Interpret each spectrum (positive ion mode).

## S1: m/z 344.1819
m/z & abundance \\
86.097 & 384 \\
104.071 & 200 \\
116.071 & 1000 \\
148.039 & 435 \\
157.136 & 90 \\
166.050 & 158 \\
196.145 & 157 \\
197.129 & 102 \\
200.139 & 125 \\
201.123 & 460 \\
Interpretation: C15H26N3O6+; most likely C15H25N3O6 as [M+H]+. No structure assigned. (p = 0.93). Elutes at 98 s.
Chance of each structure for C15H25N3O6 [M+H]+: Asp-Ile-Pro, CCC(C)C(NC(=O)C(N)CC(=O)O)C(=O)N1CCCC1C(=O)O 0.07; Asp-Leu-Pro, CC(C)CC(NC(=O)C(N)CC(=O)O)C(=O)N1CCCC1C(=O)O 0.05; Ile-Asp-Pro, CCC(C)C(N)C(=O)NC(CC(=O)O)C(=O)N1CCCC1C(=O)O 0.03; something else 0.85
Assigned peaks: m/z 201.123 C9H17N2O3+ (C6H9NO3 lost); m/z 200.139 C9H18N3O2+ (C6H8O4 lost); m/z 197.129 C10H17N2O2+ (C5H9NO4 lost); m/z 196.145 C10H18N3O+ (C5H8O5 lost); m/z 166.050 C8H8NO3+ (C7H18N2O3 lost); m/z 148.039 C8H6NO2+ (C7H20N2O4 lost); m/z 116.071 C5H10NO2+; m/z 104.071 C4H10NO2+; m/z 86.097 C5H12N+

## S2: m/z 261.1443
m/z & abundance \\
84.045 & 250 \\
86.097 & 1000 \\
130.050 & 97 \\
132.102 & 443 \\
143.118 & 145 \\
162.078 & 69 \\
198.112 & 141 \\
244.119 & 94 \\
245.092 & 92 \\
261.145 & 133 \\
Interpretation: Formula C11H20N2O5, ion [M+H]+. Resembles gamma-Glutamylleucine (CC(C)CC(N=C(O)CCC(N)C(=O)O)C(=O)O) but not peak for peak; possibly an isomer. Belongs to Carboxylic acids and derivatives. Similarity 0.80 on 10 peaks. Elutes at 70 s.
Assigned peaks: m/z 261.145 C11H21N2O5+ (precursor); m/z 244.119 C11H18NO5+ (NH3 lost); m/z 198.112 C10H16NO3+ (CH5NO2 lost); m/z 132.102 C6H14NO2+ (C5H7NO3 lost); m/z 130.050 C5H8NO3+ (C6H13NO2 lost); m/z 86.097 C5H12N+ (C6H9NO5 lost); m/z 84.045 C4H6NO+ (C7H15NO4 lost)

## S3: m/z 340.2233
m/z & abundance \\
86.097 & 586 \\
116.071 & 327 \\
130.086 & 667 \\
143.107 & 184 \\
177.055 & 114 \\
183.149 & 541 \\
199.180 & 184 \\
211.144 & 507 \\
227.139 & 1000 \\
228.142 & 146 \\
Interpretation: C17H30N3O4+; most likely C17H29N3O4 as [M+H]+. No structure assigned. (p = 0.98). Elutes at 119 s.
Chance of each structure for C17H29N3O4 [M+H]+: COC(=O)C1CCCN1C(=O)C1CCCN1C(=O)C(N)CC(C)C (in silico) 0.11; something else 0.89
Assigned peaks: m/z 227.139 C11H19N2O3+ (C6H11NO lost); m/z 211.144 C11H19N2O2+ (C6H11NO2 lost); m/z 199.180 C11H23N2O+ (C6H7NO3 lost); m/z 183.149 C10H19N2O+ (C7H11NO3 lost); m/z 177.055 C10H9O3+ (C7H21N3O lost); m/z 143.107 C8H15O2+ (C9H15N3O2 lost); m/z 130.086 C6H12NO2+; m/z 116.071 C5H10NO2+; m/z 86.097 C5H12N+

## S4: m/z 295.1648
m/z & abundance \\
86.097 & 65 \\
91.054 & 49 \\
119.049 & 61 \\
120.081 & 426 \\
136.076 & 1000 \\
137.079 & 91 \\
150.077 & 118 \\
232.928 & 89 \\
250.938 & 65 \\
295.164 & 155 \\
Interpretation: Tentative: H-Tyr-Leu-OH (C15H22N2O4, [M+H]+), CC(C)CC(NC(=O)C(N)Cc1ccc(O)cc1)C(=O)O, or a close isomer. Compound class: Carboxylic acids and derivatives. Elutes at 102 s.
Assigned peaks: m/z 295.164 C15H23N2O4+ (precursor); m/z 136.076 C8H10NO+ (C7H13NO3 lost); m/z 120.081 C8H10N+ (C7H13NO4 lost); m/z 119.049 C8H7O+ (C7H16N2O3 lost); m/z 91.054 C7H7+; m/z 86.097 C5H12N+

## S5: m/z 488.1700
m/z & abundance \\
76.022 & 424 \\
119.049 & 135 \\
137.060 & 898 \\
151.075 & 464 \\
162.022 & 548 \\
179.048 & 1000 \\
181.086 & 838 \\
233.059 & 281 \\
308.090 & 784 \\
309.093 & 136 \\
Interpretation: C20H30N3O9S+; most likely C20H29N3O9S as [M+H]+. No structure assigned. Class: Carboxylic acids and derivatives. (p = 0.99). Elutes at 76 s.
Chance of each structure for C20H29N3O9S [M+H]+: COc1cc(C(CCO)SCC(NC(=O)CCC(N)C(=O)O)C(=O)NCC(=O)O)ccc1O (in silico) 0.18; COc1cc(CC(CO)SCC(NC(=O)CCC(N)C(=O)O)C(=O)NCC(=O)O)ccc1O 0.06; something else 0.76
Assigned peaks: m/z 181.086 C10H13O3+; m/z 162.022 C5H8NO3S+; m/z 151.075 C9H11O2+; m/z 137.060 C8H9O2+; m/z 119.049 C8H7O+; m/z 76.022 C2H6NS+

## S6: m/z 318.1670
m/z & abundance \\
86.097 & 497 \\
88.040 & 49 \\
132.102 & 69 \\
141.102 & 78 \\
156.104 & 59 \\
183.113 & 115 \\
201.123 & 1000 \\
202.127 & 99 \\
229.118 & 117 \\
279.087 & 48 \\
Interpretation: C13H24N3O6+; most likely C13H23N3O6 as [M+H]+. No structure assigned. Class: Polypeptides. (p = 0.95). Elutes at 72 s.
Chance of each structure for C13H23N3O6 [M+H]+: Asp-Leu-Ala, CC(C)CC(NC(=O)C(N)CC(=O)O)C(=O)NC(C)C(=O)O 0.12; Asp-Ile-Ala, CCC(C)C(NC(=O)C(N)CC(=O)O)C(=O)NC(C)C(=O)O 0.07; something else 0.81
Assigned peaks: m/z 229.118 C10H17N2O4+ (C3H7NO2 lost); m/z 201.123 C9H17N2O3+ (C4H7NO3 lost); m/z 183.113 C9H15N2O2+ (C4H9NO4 lost); m/z 141.102 C7H13N2O+ (C6H11NO5 lost); m/z 132.102 C6H14NO2+ (C7H10N2O4 lost); m/z 88.040 C3H6NO2+; m/z 86.097 C5H12N+

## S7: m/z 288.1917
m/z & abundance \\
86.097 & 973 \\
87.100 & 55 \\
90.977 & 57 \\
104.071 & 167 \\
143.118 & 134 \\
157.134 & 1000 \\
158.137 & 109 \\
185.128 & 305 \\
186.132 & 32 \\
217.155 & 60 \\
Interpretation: C13H26N3O4+; most likely C13H25N3O4 as [M+H]+. No structure assigned. Class: Polypeptides. (p = 0.97). Elutes at 99 s.
Assigned peaks: m/z 217.155 C10H21N2O3+ (C3H5NO lost); m/z 185.128 C9H17N2O2+ (C4H9NO2 lost); m/z 157.134 C8H17N2O+ (C5H9NO3 lost); m/z 143.118 C7H15N2O+ (C6H11NO3 lost); m/z 104.071 C4H10NO2+ (C9H16N2O2 lost); m/z 86.097 C5H12N+

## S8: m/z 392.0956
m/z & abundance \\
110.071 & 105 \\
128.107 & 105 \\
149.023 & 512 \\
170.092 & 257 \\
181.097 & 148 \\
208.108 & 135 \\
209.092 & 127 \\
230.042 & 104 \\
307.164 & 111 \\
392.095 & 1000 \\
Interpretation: C16H19NNaO9+; most likely C16H19NO9 as [M+Na]+. No structure assigned. Another ion of the same compound would help confirm this. (p = 0.90). Elutes at 91 s.
Assigned peaks: m/z 392.095 C16H19NNaO9+ (precursor); m/z 230.042 C10H9NNaO4+ (C6H10O5 lost); m/z 208.108 C13H15NNa+ (C3H4O9 lost); m/z 149.023 C8H5O3+; m/z 128.107 C7H14NO+

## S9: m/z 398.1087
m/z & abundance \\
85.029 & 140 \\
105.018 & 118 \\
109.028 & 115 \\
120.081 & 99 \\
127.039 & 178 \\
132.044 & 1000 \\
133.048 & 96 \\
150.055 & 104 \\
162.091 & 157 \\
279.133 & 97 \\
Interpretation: C17H20NO10+; most likely C17H19NO10 as [M+H]+. No structure assigned. Class: Organooxygen compounds. (p = 0.97). Elutes at 114 s.
Chance of each structure for C17H19NO10 [M+H]+: O=C(O)CC(=O)OCC1OC(OC2C(O)=Nc3ccccc32)C(O)C(O)C1O (in silico) 0.18; something else 0.82
Assigned peaks: m/z 162.091 C10H12NO+; m/z 150.055 C8H8NO2+; m/z 132.044 C8H6NO+; m/z 127.039 C6H7O3+; m/z 120.081 C8H10N+; m/z 109.028 C6H5O2+; m/z 105.018 C3H5O4+; m/z 85.029 C4H5O2+

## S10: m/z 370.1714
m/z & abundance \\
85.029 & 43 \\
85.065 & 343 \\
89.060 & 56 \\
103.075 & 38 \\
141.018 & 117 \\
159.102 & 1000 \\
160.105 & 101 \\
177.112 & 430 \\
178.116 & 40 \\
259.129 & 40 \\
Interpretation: C14H28NO10+; most likely C14H24O10 as [M+NH4]+. No structure assigned. (p = 0.98). Elutes at 117 s.
Assigned peaks: m/z 177.112 C8H17O4+ (C6H11NO6 lost); m/z 159.102 C8H15O3+; m/z 141.018 C6H5O4+; m/z 89.060 C4H9O2+; m/z 85.065 C5H9O+; m/z 85.029 C4H5O2+

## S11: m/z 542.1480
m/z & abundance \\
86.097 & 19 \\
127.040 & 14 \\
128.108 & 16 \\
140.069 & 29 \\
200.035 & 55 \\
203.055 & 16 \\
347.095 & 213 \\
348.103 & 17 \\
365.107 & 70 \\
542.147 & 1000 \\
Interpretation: C21H29NNaO14+; most likely C21H29NO14 as [M+Na]+. No structure assigned. (p = 0.94). Elutes at 108 s.
Chance of each structure for C21H29NO14 [M+Na]+: COc1ccc2c(c1)OC(OC1OC(COC3OC(CO)C(O)C(O)C3O)C(O)C(O)C1O)C(=O)N2 (in silico) 0.15; O=C1C(COC2OC(COC3OC(CO)C(O)C(O)C3O)C(O)C(O)C2O)Oc2ccccc2N1O (in silico) 0.03; something else 0.82
Assigned peaks: m/z 542.147 C21H29NNaO14+ (precursor); m/z 203.055 C8H11O6+; m/z 200.035 C11H6NO3+; m/z 140.069 C5H11NNaO2+; m/z 128.108 C7H14NO+; m/z 86.097 C5H12N+

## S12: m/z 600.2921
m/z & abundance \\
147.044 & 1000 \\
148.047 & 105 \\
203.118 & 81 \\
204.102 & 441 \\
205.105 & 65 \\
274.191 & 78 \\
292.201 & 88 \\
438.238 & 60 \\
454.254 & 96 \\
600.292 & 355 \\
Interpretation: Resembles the [M+H]+ spectrum of Dicoumaroyl Spermidine (O=C(C=Cc1ccc(O)cc1)NCCCCNCCCNC(=O)C=Cc1ccc(O)cc1, m/z 438.2387); the precursor differs by +C6H10O5. Ion C31H42N3O9+, neutral C31H41N3O9. The scaffold is a hypothesis. Elutes at 126 s.
Assigned peaks: m/z 600.292 C31H42N3O9+ (precursor); m/z 454.254 C22H36N3O7+ (C9H6O2 lost); m/z 438.238 C25H32N3O4+ (C6H10O5 lost); m/z 292.201 C16H26N3O2+; m/z 274.191 C16H24N3O+; m/z 204.102 C12H14NO2+; m/z 203.118 C12H15N2O+; m/z 147.044 C9H7O2+

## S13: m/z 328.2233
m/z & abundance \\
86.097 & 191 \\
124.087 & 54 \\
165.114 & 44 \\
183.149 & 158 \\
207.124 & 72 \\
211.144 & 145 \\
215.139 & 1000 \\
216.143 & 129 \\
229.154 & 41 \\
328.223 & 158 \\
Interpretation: C16H30N3O4+; most likely C16H29N3O4 as [M+H]+. No structure assigned. (p = 0.97). Elutes at 116 s.
Chance of each structure for C16H29N3O4 [M+H]+: Ile-Pro-Val, CCC(C)C(N)C(=O)N1CCCC1C(=O)NC(C(=O)O)C(C)C 0.45; Leu-Pro-Val, CC(C)CC(N)C(=O)N1CCCC1C(=O)NC(C(=O)O)C(C)C 0.07; something else 0.48
Assigned peaks: m/z 328.223 C16H30N3O4+ (precursor); m/z 229.154 C11H21N2O3+ (C5H9NO lost); m/z 215.139 C10H19N2O3+ (C6H11NO lost); m/z 211.144 C11H19N2O2+ (C5H11NO2 lost); m/z 183.149 C10H19N2O+ (C6H11NO3 lost); m/z 124.087 C6H10N3+; m/z 86.097 C5H12N+

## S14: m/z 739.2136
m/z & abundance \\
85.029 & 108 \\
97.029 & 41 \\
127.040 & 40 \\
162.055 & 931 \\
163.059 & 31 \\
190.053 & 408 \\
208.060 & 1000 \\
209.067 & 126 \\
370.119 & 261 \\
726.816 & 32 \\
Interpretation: Composition C32H39N2O18+; not identified further. Class: Indoles and derivatives. (p = 0.99). Elutes at 88 s.
Assigned peaks: m/z 208.060 C10H10NO4+; m/z 162.055 C9H8NO2+; m/z 97.029 C5H5O2+; m/z 85.029 C4H5O2+

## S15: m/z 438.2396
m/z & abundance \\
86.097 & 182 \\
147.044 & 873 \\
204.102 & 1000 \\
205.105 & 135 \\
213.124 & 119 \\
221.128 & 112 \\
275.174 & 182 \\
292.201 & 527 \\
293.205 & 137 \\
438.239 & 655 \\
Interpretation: [M+H]+ of C25H31N3O4. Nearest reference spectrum Dicoumaroyl Spermidine, C(=Cc1ccc(O)cc1)C(=O)NCCCNCCCCNC(=O)C=Cc1ccc(O)cc1; the fit is partial, so an isomer is as likely. Elutes at 124 s.
Assigned peaks: m/z 438.239 C25H32N3O4+ (precursor); m/z 292.201 C16H26N3O2+ (C9H6O2 lost); m/z 275.174 C16H23N2O2+ (C9H9NO2 lost); m/z 221.128 C12H17N2O2+; m/z 204.102 C12H14NO2+; m/z 147.044 C9H7O2+

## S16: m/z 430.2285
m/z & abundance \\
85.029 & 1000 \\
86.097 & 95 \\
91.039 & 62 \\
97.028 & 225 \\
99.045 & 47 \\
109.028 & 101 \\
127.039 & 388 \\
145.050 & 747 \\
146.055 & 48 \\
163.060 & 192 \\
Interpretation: C17H36NO11+; most likely C17H32O11 as [M+NH4]+. No structure assigned. Class: Fatty Acyls. (p = 0.93). Elutes at 105 s.
Chance of each structure for C17H32O11 [M+NH4]+: CCCCCOC1OC(CO)C(OC2OC(CO)C(O)C(O)C2O)C(O)C1O 0.07; CCCC(C)OC1OC(COC2OC(CO)C(O)C(O)C2O)C(O)C(O)C1O 0.04; Isopentyl gentiobioside, CC(C)CCOC1OC(COC2OC(CO)C(O)C(O)C2O)C(O)C(O)C1O 0.03; something else 0.86
Assigned peaks: m/z 163.060 C6H11O5+; m/z 145.050 C6H9O4+; m/z 127.039 C6H7O3+; m/z 109.028 C6H5O2+; m/z 99.045 C5H7O2+; m/z 97.028 C5H5O2+; m/z 91.039 C3H7O3+; m/z 85.029 C4H5O2+

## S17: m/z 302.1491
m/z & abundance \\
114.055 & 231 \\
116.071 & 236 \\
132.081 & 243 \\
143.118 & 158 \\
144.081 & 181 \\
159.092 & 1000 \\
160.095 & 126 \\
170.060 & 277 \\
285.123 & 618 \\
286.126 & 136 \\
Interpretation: Formula C16H19N3O3, ion [M+H]+. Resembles trp-pro (NC(Cc1c[nH]c2ccccc12)C(=O)N1CCCC1C(=O)O) but not peak for peak; possibly an isomer. Compound class: Organic acids and derivatives > Carboxylic acids and derivatives. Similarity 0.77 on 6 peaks. Elutes at 126 s.
Assigned peaks: m/z 285.123 C16H17N2O3+ (NH3 lost); m/z 170.060 C11H8NO+ (C5H12N2O2 lost); m/z 159.092 C10H11N2+ (C6H9NO3 lost); m/z 144.081 C10H10N+ (C6H10N2O3 lost); m/z 132.081 C9H10N+ (C7H10N2O3 lost)

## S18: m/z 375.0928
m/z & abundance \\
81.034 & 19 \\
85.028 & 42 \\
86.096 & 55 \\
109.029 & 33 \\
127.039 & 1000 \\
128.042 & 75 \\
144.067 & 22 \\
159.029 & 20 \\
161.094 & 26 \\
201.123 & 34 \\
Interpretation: C15H19O11+; most likely C15H18O11 as [M+H]+. No structure assigned. (p = 0.97). Elutes at 93 s.
Chance of each structure for C15H18O11 [M+H]+: Cc1occc(=O)c1OC1OC(COC(=O)CC(=O)O)C(O)C(O)C1O (in silico) 0.20; something else 0.80
Assigned peaks: m/z 127.039 C6H7O3+; m/z 85.028 C4H5O2+

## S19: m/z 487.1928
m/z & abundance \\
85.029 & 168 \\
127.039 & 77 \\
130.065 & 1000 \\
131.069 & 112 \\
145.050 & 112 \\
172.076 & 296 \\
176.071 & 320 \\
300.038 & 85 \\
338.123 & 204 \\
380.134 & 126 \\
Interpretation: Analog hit: a known compound | O=C(O)Cc1cn(C2OC(CO)C(O)C(O)C2OC2OC(CO)C(O)C(O)C2O)c2ccccc12 | [M+NH4]+ | delta -30.0106 | -CH2O. That gives C21H27NO11 ([M+NH4]+). Treat the relationship as a lead only. Elutes at 119 s.
Assigned peaks: m/z 338.123 C16H20NO7+ (C5H11NO4 lost); m/z 176.071 C10H10NO2+; m/z 172.076 C11H10NO+; m/z 145.050 C6H9O4+; m/z 130.065 C9H8N+; m/z 127.039 C6H7O3+; m/z 85.029 C4H5O2+

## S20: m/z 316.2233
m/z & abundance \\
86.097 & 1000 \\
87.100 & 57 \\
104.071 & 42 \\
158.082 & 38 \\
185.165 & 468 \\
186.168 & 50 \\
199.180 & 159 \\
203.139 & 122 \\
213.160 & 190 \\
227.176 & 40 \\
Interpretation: C15H30N3O4+; most likely C15H29N3O4 as [M+H]+. No structure assigned. (p = 0.98). Elutes at 113 s.
Assigned peaks: m/z 213.160 C11H21N2O2+ (C4H9NO2 lost); m/z 203.139 C9H19N2O3+ (C6H11NO lost); m/z 199.180 C11H23N2O+ (C4H7NO3 lost); m/z 185.165 C10H21N2O+ (C5H9NO3 lost); m/z 104.071 C4H10NO2+; m/z 86.097 C5H12N+

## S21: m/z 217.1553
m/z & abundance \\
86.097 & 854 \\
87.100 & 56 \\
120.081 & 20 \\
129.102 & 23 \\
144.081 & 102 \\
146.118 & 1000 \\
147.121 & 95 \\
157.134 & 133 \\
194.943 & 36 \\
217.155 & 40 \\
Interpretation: C10H21N2O3+; most likely C10H20N2O3 as [M+H]+. No structure assigned. (p = 0.97). Elutes at 105 s.
Assigned peaks: m/z 217.155 C10H21N2O3+ (precursor); m/z 157.134 C8H17N2O+ (C2H4O2 lost); m/z 146.118 C7H16NO2+ (C3H5NO lost); m/z 86.097 C5H12N+ (C5H9NO3 lost)

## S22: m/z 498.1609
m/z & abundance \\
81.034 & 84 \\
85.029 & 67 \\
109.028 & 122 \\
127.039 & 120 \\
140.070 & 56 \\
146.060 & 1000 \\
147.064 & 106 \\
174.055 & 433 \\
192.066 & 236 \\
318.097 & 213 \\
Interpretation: Composition C22H28NO12+; not identified further. (p = 0.99). Elutes at 98 s.
Assigned peaks: m/z 318.097 C16H16NO6+ (C6H12O6 lost); m/z 192.066 C10H10NO3+; m/z 174.055 C10H8NO2+; m/z 146.060 C9H8NO+; m/z 140.070 C7H10NO2+; m/z 127.039 C6H7O3+; m/z 109.028 C6H5O2+; m/z 85.029 C4H5O2+; m/z 81.034 C5H5O+

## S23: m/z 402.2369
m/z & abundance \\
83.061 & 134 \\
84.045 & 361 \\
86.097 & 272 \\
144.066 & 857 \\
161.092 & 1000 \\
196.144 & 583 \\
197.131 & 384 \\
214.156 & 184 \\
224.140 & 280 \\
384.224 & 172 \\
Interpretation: C17H32N5O6+; most likely C17H31N5O6 as [M+H]+. No structure assigned. Class: Polypeptides. (p = 0.98). Elutes at 79 s.
Chance of each structure for C17H31N5O6 [M+H]+: COC(=O)C(CCC(N)=O)NC(=O)C(CC(C)C)NC(=O)C(N)CCC(N)=O (in silico) 0.19; something else 0.81
Assigned peaks: m/z 384.224 C17H30N5O5+ (H2O lost); m/z 224.140 C11H18N3O2+ (C6H14N2O4 lost); m/z 214.156 C10H20N3O2+ (C7H12N2O4 lost); m/z 196.144 C10H18N3O+; m/z 161.092 C6H13N2O3+; m/z 144.066 C6H10NO3+; m/z 86.097 C5H12N+; m/z 84.045 C4H6NO+; m/z 83.061 C4H7N2+

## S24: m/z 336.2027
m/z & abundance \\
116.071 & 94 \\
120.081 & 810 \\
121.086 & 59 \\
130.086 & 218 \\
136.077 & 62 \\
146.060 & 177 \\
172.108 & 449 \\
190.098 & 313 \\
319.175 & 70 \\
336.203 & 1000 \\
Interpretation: C16H26N5O3+; most likely C16H25N5O3 as [M+H]+. No structure assigned. Class: Carboxylic acids and derivatives. (p = 0.99). Elutes at 72 s.
Chance of each structure for C16H25N5O3 [M+H]+: COC(=O)C(CCCNC(=N)N)NC(=O)C(N)Cc1ccccc1 (in silico) 0.09; N=C(N)NCCCCC(NC(=O)C(N)Cc1ccccc1)C(=O)O (in silico) 0.04; something else 0.87
Assigned peaks: m/z 336.203 C16H26N5O3+ (precursor); m/z 319.175 C16H23N4O3+ (NH3 lost); m/z 190.098 C10H12N3O+ (C6H14N2O2 lost); m/z 172.108 C7H14N3O2+ (C9H12N2O lost); m/z 146.060 C9H8NO+ (C7H18N4O2 lost); m/z 130.086 C6H12NO2+; m/z 120.081 C8H10N+; m/z 116.071 C5H10NO2+

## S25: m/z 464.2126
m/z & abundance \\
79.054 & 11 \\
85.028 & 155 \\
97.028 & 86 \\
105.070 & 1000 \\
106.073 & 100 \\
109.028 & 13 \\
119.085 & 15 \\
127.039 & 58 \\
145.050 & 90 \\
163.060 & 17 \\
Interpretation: C20H34NO11+; most likely C20H30O11 as [M+NH4]+. No structure assigned. Class: Organooxygen compounds. (p = 1.00). Elutes at 123 s.
Chance of each structure for C20H30O11 [M+NH4]+: CC(OC1OC(COC2OC(CO)C(O)C(O)C2O)C(O)C(O)C1O)c1ccccc1 0.10; something else 0.90
Assigned peaks: m/z 145.050 C6H9O4+; m/z 127.039 C6H7O3+; m/z 105.070 C8H9+; m/z 97.028 C5H5O2+; m/z 85.028 C4H5O2+

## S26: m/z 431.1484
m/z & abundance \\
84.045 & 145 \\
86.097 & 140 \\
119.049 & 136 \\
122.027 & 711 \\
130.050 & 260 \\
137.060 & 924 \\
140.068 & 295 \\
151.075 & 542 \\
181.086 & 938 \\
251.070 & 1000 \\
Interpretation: C18H27N2O8S+; most likely C18H26N2O8S as [M+H]+. No structure assigned. Class: Carboxylic acids and derivatives. (p = 0.99). Elutes at 79 s.
Chance of each structure for C18H26N2O8S [M+H]+: COc1cc(C(CCO)SCC(NC(=O)CCC(N)C(=O)O)C(=O)O)ccc1O (in silico) 0.11; something else 0.89
Assigned peaks: m/z 181.086 C10H13O3+; m/z 151.075 C9H11O2+; m/z 137.060 C8H9O2+; m/z 130.050 C5H8NO3+; m/z 122.027 C3H8NO2S+; m/z 119.049 C8H7O+; m/z 86.097 C5H12N+; m/z 84.045 C4H6NO+

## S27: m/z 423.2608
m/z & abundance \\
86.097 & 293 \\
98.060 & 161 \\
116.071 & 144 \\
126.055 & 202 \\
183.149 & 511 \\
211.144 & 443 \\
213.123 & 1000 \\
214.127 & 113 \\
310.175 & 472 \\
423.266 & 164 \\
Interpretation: C21H35N4O5+; most likely C21H34N4O5 as [M+H]+. No structure assigned. Class: Polypeptides. (p = 0.98). Elutes at 93 s.
Chance of each structure for C21H34N4O5 [M+H]+: CC(C)CC(N)C(=O)N1CCCC1C(=O)N1CCCC1C(=O)N1CCCC1C(=O)O (in silico) 0.12; CCC(C)C(N)C(=O)N1CCCC1C(=O)N1CCCC1C(=O)N1CCCC1C(=O)O (in silico) 0.09; something else 0.79
Assigned peaks: m/z 310.175 C15H24N3O4+ (C6H11NO lost); m/z 213.123 C10H17N2O3+; m/z 211.144 C11H19N2O2+; m/z 183.149 C10H19N2O+; m/z 126.055 C6H8NO2+; m/z 116.071 C5H10NO2+; m/z 98.060 C5H8NO+; m/z 86.097 C5H12N+

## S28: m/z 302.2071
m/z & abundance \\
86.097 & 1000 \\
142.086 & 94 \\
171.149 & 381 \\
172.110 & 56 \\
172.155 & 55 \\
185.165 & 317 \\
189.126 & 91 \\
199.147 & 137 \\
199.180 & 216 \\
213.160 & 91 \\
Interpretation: C14H28N3O4+; most likely C14H27N3O4 as [M+H]+. No structure assigned. Class: Polypeptides. (p = 0.95). Elutes at 82 s.
Assigned peaks: m/z 213.160 C11H21N2O2+ (C3H7NO2 lost); m/z 199.180 C11H23N2O+ (C3H5NO3 lost); m/z 185.165 C10H21N2O+ (C4H7NO3 lost); m/z 171.149 C9H19N2O+ (C5H9NO3 lost); m/z 142.086 C7H12NO2+ (C7H16N2O2 lost); m/z 86.097 C5H12N+

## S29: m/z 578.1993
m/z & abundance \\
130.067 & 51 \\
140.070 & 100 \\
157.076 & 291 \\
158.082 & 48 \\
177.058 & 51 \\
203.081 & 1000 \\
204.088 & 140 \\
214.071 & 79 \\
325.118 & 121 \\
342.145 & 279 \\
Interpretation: No confident match or formula. Elutes at 124 s.

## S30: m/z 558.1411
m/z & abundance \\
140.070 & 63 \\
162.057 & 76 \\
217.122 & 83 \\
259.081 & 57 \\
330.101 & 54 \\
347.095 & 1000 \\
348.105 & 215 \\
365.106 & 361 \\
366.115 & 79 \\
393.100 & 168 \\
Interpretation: C21H29NNaO15+; most likely C21H29NO15 as [M+Na]+. No structure assigned. (p = 0.92). Elutes at 109 s.
Chance of each structure for C21H29NO15 [M+Na]+: COc1ccc2c(c1)OC(OC1OC(COC3OC(CO)C(O)C(O)C3O)C(O)C(O)C1O)C(=O)N2O (in silico) 0.07; COc1ccc2c(c1)OC(OC1OC(CO)C(OC3OC(CO)C(O)C(O)C3O)C(O)C1O)C(=O)N2O (in silico) 0.05; something else 0.88
Assigned peaks: m/z 366.115 C15H21NNaO8+ (C6H8O7 lost); m/z 348.105 C15H19NNaO7+; m/z 330.101 C10H20NO11+; m/z 217.122 C14H17O2+; m/z 140.070 C7H10NO2+

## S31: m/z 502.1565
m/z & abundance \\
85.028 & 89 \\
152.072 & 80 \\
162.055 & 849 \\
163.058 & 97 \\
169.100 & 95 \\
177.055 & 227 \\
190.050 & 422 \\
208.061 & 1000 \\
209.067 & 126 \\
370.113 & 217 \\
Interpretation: C21H28NO13+; most likely C21H27NO13 as [M+H]+. No structure assigned. Class: Indoles and derivatives. (p = 0.98). Elutes at 99 s.
Assigned peaks: m/z 370.113 C16H20NO9+ (C5H8O4 lost); m/z 209.067 C7H13O7+; m/z 208.061 C10H10NO4+; m/z 190.050 C10H8NO3+; m/z 177.055 C10H9O3+; m/z 162.055 C9H8NO2+; m/z 85.028 C4H5O2+

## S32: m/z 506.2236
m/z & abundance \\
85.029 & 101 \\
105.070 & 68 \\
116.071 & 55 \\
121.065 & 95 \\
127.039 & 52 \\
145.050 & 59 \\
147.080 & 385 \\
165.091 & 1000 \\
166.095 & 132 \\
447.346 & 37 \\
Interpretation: C22H36NO12+; most likely C22H32O12 as [M+NH4]+. No structure assigned. (p = 0.97). Elutes at 118 s.
Assigned peaks: m/z 165.091 C10H13O2+; m/z 147.080 C10H11O+; m/z 145.050 C6H9O4+; m/z 127.039 C6H7O3+; m/z 121.065 C8H9O+; m/z 105.070 C8H9+; m/z 85.029 C4H5O2+

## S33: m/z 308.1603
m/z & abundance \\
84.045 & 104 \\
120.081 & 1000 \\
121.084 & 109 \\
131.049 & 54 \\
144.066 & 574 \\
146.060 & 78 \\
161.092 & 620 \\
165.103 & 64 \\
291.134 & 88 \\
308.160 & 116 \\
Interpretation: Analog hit: Phe-Gln | NC(=O)CCC(NC(=O)C(N)Cc1ccccc1)C(=O)O | [M+H]+ | delta +14.0157 | +CH2. So [M+H]+ of C15H21N3O4. Treat the relationship as a lead only. Elutes at 96 s.
Assigned peaks: m/z 308.160 C15H22N3O4+ (precursor); m/z 291.134 C15H19N2O4+ (NH3 lost); m/z 165.103 C9H13N2O+ (C6H9NO3 lost); m/z 161.092 C6H13N2O3+ (C9H9NO lost); m/z 144.066 C6H10NO3+ (C9H12N2O lost); m/z 131.049 C9H7O+ (C6H15N3O3 lost); m/z 120.081 C8H10N+ (C7H12N2O4 lost); m/z 84.045 C4H6NO+

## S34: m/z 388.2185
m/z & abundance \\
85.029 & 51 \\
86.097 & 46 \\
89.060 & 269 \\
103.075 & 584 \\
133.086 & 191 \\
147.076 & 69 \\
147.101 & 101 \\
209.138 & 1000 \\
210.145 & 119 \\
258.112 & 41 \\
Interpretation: C15H34NO10+; most likely C15H30O10 as [M+NH4]+. No structure assigned. Class: Organooxygen compounds. (p = 0.98). Elutes at 73 s.
Chance of each structure for C15H30O10 [M+NH4]+: COCCOCCOCCOCCOC1OC(CO)C(O)C(O)C1O (in silico) 0.22; something else 0.78
Assigned peaks: m/z 209.138 C9H21O5+ (C6H13NO5 lost); m/z 147.101 C7H15O3+; m/z 133.086 C6H13O3+; m/z 103.075 C5H11O2+; m/z 89.060 C4H9O2+; m/z 85.029 C4H5O2+

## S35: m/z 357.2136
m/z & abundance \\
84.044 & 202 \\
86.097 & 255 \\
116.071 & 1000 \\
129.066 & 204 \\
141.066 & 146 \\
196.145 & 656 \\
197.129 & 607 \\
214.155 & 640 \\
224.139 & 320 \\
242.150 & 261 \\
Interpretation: C16H29N4O5+; most likely C16H28N4O5 as [M+H]+. No structure assigned. Class: Carboxylic acids and derivatives. (p = 0.99). Elutes at 94 s.
Chance of each structure for C16H28N4O5 [M+H]+: Gln-Leu-Pro, CC(C)CC(NC(=O)C(N)CCC(N)=O)C(=O)N1CCCC1C(=O)O 0.46; Gln-Ile-Pro, CCC(C)C(NC(=O)C(N)CCC(N)=O)C(=O)N1CCCC1C(=O)O 0.12; something else 0.42
Assigned peaks: m/z 242.150 C11H20N3O3+ (C5H9NO2 lost); m/z 224.139 C11H18N3O2+ (C5H11NO3 lost); m/z 214.155 C10H20N3O2+ (C6H9NO3 lost); m/z 197.129 C10H17N2O2+ (C6H12N2O3 lost); m/z 196.145 C10H18N3O+ (C6H11NO4 lost); m/z 141.066 C6H9N2O2+; m/z 129.066 C5H9N2O2+; m/z 116.071 C5H10NO2+; m/z 86.097 C5H12N+; m/z 84.044 C4H6NO+

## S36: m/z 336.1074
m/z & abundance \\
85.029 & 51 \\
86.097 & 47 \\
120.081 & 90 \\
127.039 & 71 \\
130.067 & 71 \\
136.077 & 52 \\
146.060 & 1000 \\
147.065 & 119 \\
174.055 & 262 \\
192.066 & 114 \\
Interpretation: Composition C16H18NO7+; not identified further. (p = 0.96). Elutes at 97 s.
Assigned peaks: m/z 192.066 C10H10NO3+ (C6H8O4 lost); m/z 174.055 C10H8NO2+ (C6H10O5 lost); m/z 146.060 C9H8NO+ (C7H10O6 lost); m/z 127.039 C6H7O3+; m/z 120.081 C8H10N+; m/z 86.097 C5H12N+; m/z 85.029 C4H5O2+

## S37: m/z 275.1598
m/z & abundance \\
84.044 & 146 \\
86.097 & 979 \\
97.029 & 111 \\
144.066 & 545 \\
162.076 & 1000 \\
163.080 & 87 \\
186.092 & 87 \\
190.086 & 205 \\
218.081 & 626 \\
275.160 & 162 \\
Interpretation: C12H23N2O5+; most likely C12H22N2O5 as [M+H]+. No structure assigned. Class: Carboxylic acids and derivatives. (p = 0.99). Elutes at 92 s.
Assigned peaks: m/z 275.160 C12H23N2O5+ (precursor); m/z 190.086 C11H12NO2+ (CH11NO3 lost); m/z 186.092 C12H12NO+ (H11NO4 lost); m/z 162.076 C6H12NO4+ (C6H11NO lost); m/z 144.066 C6H10NO3+ (C6H13NO2 lost); m/z 97.029 C5H5O2+ (C7H18N2O3 lost); m/z 86.097 C5H12N+ (C7H11NO5 lost); m/z 84.044 C4H6NO+ (C8H17NO4 lost)

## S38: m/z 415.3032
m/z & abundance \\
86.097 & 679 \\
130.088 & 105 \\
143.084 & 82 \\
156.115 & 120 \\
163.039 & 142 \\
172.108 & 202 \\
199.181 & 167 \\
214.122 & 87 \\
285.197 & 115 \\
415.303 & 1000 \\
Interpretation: C19H39N6O4+; most likely C19H38N6O4 as [M+H]+. No structure assigned. Class: Polypeptides. (p = 0.97). Elutes at 94 s.
Assigned peaks: m/z 415.303 C19H39N6O4+ (precursor); m/z 214.122 C14H16NO+; m/z 199.181 C11H23N2O+; m/z 172.108 C7H14N3O2+; m/z 163.039 C9H7O3+; m/z 86.097 C5H12N+

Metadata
Species: Zea mays
MS platform: Q-Exactive
Preparation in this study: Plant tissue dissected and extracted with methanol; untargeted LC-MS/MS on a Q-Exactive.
Extract: methanol
Material: corn plant tissue
Treatment: untreated control
Title: Corn-Bacillus Interaction V
